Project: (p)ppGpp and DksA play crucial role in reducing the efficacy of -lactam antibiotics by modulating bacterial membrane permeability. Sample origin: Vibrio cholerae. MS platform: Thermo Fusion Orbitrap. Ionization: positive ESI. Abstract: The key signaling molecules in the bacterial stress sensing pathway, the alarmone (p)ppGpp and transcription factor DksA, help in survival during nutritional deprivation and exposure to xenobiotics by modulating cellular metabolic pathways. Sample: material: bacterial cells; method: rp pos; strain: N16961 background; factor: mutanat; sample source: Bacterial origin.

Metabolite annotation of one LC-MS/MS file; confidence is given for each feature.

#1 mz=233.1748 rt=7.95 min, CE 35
57.0339 100 <C3H5O+> / 59.0495 39 <C3H7O+> / 72.0448 4 / 81.0702 8 <C6H9+>
141.0657 7 / 164.9315 5
-> The ion is C12H25O4+. Confidence 0.98.
Possible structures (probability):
- C=CCOCC(C)OCC(C)OCC(C)O as [M+H]+ (0.05)
- Tetrapropylene glycol, CC(O)COC(C)COC(C)COC(C)CO as [M+H-H2O]+ (0.05)
- none of these (0.90)

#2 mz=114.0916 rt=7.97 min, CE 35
55.0181 3 <C3H3O+ loss of C3H9N> / 55.0546 6 <C4H7+ loss of C2H5NO> / 67.0545 3 <C5H7+ loss of CH5NO> / 68.0497 1 <C4H6N+ loss of C2H6O>
69.0703 12 <C5H9+ loss of CH3NO> / 70.0654 2 <C4H8N+ loss of C2H4O> / 72.0811 1 <C4H10N+ loss of C2H2O> / 79.0546 12 <C6H7+ loss of H2O + NH3>
95.0492 2 / 96.0813 10 <C6H10N+ loss of H2O> / 97.0651 3 <C6H9O+ loss of NH3> / 114.0918 100 <C6H12NO+ precursor>
-> The ion is C6H12NO+. Confidence 1.00.

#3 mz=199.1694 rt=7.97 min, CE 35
55.0546 15 <C4H7+> / 57.0702 5 <C4H9+> / 69.0703 100 <C5H9+> / 74.0967 8
83.0858 6 <C6H11+> / 104.9484 7 / 106.9641 5 / 111.1173 29 <C8H15+ loss of C4H8O2>
-> The ion is C12H23O2+. Confidence 1.00.

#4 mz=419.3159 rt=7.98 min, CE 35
57.0702 26 <C4H9+> / 71.0859 60 <C5H11+> / 85.1016 26 <C6H13+> / 85.9378 4
137.1642 4 / 149.0239 100 <C8H5O3+> / 167.0341 4 <C8H7O4+> / 236.8701 4
-> Best formula C26H42O4 as [M+H]+; not identified further.

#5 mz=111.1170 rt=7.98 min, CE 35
55.0181 35 / 55.0545 100 <C4H7+ loss of C4H8> / 69.0701 83 <C5H9+ loss of C3H6> / 93.0702 37
95.0495 41
-> The ion is C8H15+. Confidence 1.00.

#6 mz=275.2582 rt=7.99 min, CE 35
57.0703 23 <C4H9+> / 59.0495 100 <C3H7O+> / 69.0701 5 <C5H9+> / 71.0859 56 <C5H11+>
85.1016 43 <C6H13+> / 117.0916 5 <C6H13O2+>
-> Ion C16H35O3+, likely [M+H]+ of C16H34O3; structure open. Confidence 0.99.
Possible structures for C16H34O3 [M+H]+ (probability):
- 1-(1-decoxypropan-2-yloxy)propan-2-ol, CCCCCCCCCCOCC(C)OCC(C)O (0.11)
- CC(C)CCCC(C)CCOCC(C)OCC(C)O (in silico) (0.08)
- none of these (0.81)

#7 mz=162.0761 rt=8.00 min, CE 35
70.0656 10 <C4H8N+ loss of C2H4O4> / 73.0288 100 <C3H5O2+ loss of C3H7NO2> / 116.0711 22 <C5H10NO2+ loss of CH2O2>
-> The ion is C6H12NO4+. Confidence 0.99.

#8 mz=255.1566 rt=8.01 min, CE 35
55.0545 11 <C4H7+> / 56.9903 5 / 57.0701 13 <C4H9+> / 67.0545 6 <C5H7+>
69.0701 16 <C5H9+> / 83.0858 9 <C6H11+> / 84.9602 6 / 93.0702 8 <C7H9+>
97.1016 9 <C7H13+> / 107.0855 6 <C8H11+> / 149.1182 5 <C7H17O3+> / 149.1337 4 <C11H17+>
155.8070 5 / 213.1104 7 <C9H18NaO4+ loss of C3H6> / 225.0438 8 / 255.1575 100 <C12H24NaO4+ precursor>
-> The ion is C12H24NaO4+. This ion alone may not settle the call. Confidence 0.96.

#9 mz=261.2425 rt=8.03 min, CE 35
57.0702 41 <C4H9+> / 59.0495 100 <C3H7O+> / 71.0859 30 <C5H11+> / 85.1016 20 <C6H13+>
103.0759 36 <C5H11O2+>
-> Ion C15H33O3+, likely [M+H]+ of C15H32O3; structure open. Likely class: Organooxygen compounds. Confidence 0.97.
Possible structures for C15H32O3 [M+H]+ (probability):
- 1-[2-(2-methoxyethoxy)ethoxy]decane, CCCCCCCCCCOCCOCCOC (0.45)
- none of these (0.55)

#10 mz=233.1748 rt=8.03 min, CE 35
57.0338 100 <C3H5O+> / 59.0495 40 <C3H7O+> / 72.0447 9 / 81.0701 9 <C6H9+>
96.8663 4 / 133.9229 4 / 141.0663 6 / 176.2038 5
-> The ion is C12H25O4+. Confidence 0.98.
Possible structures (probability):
- C=CCOCC(C)OCC(C)OCC(C)O as [M+H]+ (0.05)
- Tetrapropylene glycol, CC(O)COC(C)COC(C)COC(C)CO as [M+H-H2O]+ (0.05)
- none of these (0.90)

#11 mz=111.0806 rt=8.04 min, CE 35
55.0180 15 <C3H3O+ loss of C4H8> / 55.0545 33 <C4H7+ loss of C3H4O> / 69.0701 51 <C5H9+ loss of C2H2O> / 93.0700 18 <C7H9+ loss of H2O>
106.0718 16 / 111.0810 100 <C7H11O+ precursor>
-> The ion is C7H11O+. May be an in-source fragment. Confidence 1.00.

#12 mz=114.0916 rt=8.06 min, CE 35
51.0624 1 / 55.0181 3 <C3H3O+ loss of C3H9N> / 55.0546 5 <C4H7+ loss of C2H5NO> / 55.9986 1
68.0497 2 <C4H6N+ loss of C2H6O> / 69.0703 11 <C5H9+ loss of CH3NO> / 72.0811 2 <C4H10N+ loss of C2H2O> / 77.0389 1
79.0546 12 <C6H7+ loss of H2O + NH3> / 87.0526 1 / 95.0496 1 / 96.0812 9 <C6H10N+ loss of H2O>
97.0652 2 <C6H9O+ loss of NH3> / 114.0919 100 <C6H12NO+ precursor>
-> The ion is C6H12NO+. Confidence 1.00.

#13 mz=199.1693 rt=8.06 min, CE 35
55.0546 17 <C4H7+> / 58.9429 4 / 67.0545 4 <C5H7+> / 69.0703 100 <C5H9+>
71.0493 5 <C4H7O+> / 74.0967 8 / 83.0859 5 <C6H11+> / 104.9484 9
106.9641 7 / 111.1174 37 <C8H15+ loss of C4H8O2> / 152.9695 4
-> The ion is C12H23O2+. Confidence 1.00.

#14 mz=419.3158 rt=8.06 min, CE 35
57.0702 22 <C4H9+> / 71.0859 60 <C5H11+> / 85.1016 26 <C6H13+> / 149.0239 100 <C8H5O3+>
-> Formula only (level 4): C26H42O4, [M+H]+.

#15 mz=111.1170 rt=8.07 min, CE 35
54.9830 30 / 55.0182 45 / 55.0544 100 <C4H7+ loss of C4H8> / 69.0702 78 <C5H9+ loss of C3H6>
83.8801 35
-> The ion is C8H15+. Confidence 1.00.

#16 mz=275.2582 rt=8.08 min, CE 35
57.0703 26 <C4H9+> / 59.0495 100 <C3H7O+> / 69.0703 8 <C5H9+> / 71.0859 66 <C5H11+>
85.1016 47 <C6H13+> / 117.0914 7 <C6H13O2+>
-> Ion C16H35O3+, likely [M+H]+ of C16H34O3; structure open. Confidence 0.99.
Possible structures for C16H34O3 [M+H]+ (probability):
- 1-(1-decoxypropan-2-yloxy)propan-2-ol, CCCCCCCCCCOCC(C)OCC(C)O (0.11)
- CC(C)CCCC(C)CCOCC(C)OCC(C)O (in silico) (0.08)
- none of these (0.81)

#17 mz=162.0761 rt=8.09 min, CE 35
70.0655 11 <C4H8N+ loss of C2H4O4> / 73.0288 100 <C3H5O2+ loss of C3H7NO2> / 116.0711 22 <C5H10NO2+ loss of CH2O2>
-> The ion is C6H12NO4+. Confidence 0.99.

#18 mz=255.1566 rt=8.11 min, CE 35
55.0546 5 <C4H7+> / 57.0702 10 <C4H9+> / 69.0701 10 <C5H9+> / 81.0702 7 <C6H9+>
83.0858 12 <C6H11+> / 85.0289 4 <C4H5O2+> / 92.9155 4 / 95.0857 5 <C7H11+>
97.0650 5 <C6H9O+> / 107.0859 5 <C8H11+> / 162.9335 5 / 171.0323 4
225.0448 5 / 255.1577 100 <C12H24NaO4+ precursor>
-> The ion is C12H24NaO4+. This ion alone may not settle the call. Confidence 0.96.
